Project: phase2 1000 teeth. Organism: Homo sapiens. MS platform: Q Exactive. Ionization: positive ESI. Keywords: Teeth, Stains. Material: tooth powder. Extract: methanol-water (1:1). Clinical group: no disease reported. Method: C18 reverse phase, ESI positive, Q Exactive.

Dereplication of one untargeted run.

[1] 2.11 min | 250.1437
VERY STRONG, > 70 %: 250.1435 [precursor]
STRONG, 30–70 %: 190.1225 [C12H16NO+]
MEDIUM, 10–30 %: 150.0913 [C9H12NO+], 235.1202 [C13H17NO3+•]
WEAK, ≤ 10 %: 173.0961, 176.1069 [C11H14NO+]
Call: Composition C14H20NO3+; not identified further.

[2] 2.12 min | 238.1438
VERY STRONG, > 70 %: 131.0702 [C6H11O3+]
STRONG, 30–70 %: 238.1436 [precursor]
MEDIUM, 10–30 %: 120.0807 [C8H10N+]
WEAK, ≤ 10 %: 99.0440 [C5H7O2+], 103.0389 [C4H7O3+]
Call: Ion C13H20NO3+, likely [M+H]+ of C13H19NO3; structure open.
Ranked candidates for C13H19NO3 [M+H]+: 0.20 COC(=O)C(C)(O)CCN(C)c1ccccc1 (in silico) | 0.80 something else

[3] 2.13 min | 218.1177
VERY STRONG, > 70 %: 218.1176 [precursor]
STRONG, 30–70 %: 144.0807 [C10H10N+]
MEDIUM, 10–30 %: 160.0757 [C10H10NO+]
WEAK, ≤ 10 %: 158.0965 [C11H12N+], 200.1070 [C13H14NO+]
Call: Composition C13H16NO2+; not identified further.

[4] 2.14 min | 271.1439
VERY STRONG, > 70 %: 105.0335 [C7H5O+], 226.0864 [C14H12NO2+]
MEDIUM, 10–30 %: 256.1205 [C15H16N2O2+•], 271.1440 [precursor]
WEAK, ≤ 10 %: 151.0866 [C8H11N2O+], 226.1229, 254.1175 [C16H16NO2+]
Call: Ion C16H19N2O2+, likely [M+H]+ of C16H18N2O2; structure open.

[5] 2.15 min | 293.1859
VERY STRONG, > 70 %: 134.0964 [C9H12N+]
STRONG, 30–70 %: 158.0966 [C11H12N+], 275.1752 [C16H23N2O2+], 293.1856 [precursor]
MEDIUM, 10–30 %: 171.0679, 172.0970 [C8H14NO3+], 186.0915, 188.1071 [C12H14NO+]
WEAK, ≤ 10 %: 144.1019 [C7H14NO2+], 173.0837, 230.1180 [C14H16NO2+], 248.1283 [C14H18NO3+], 263.1749
Call: Ion C16H25N2O3+, likely [M+H]+ of C16H24N2O3; structure open.
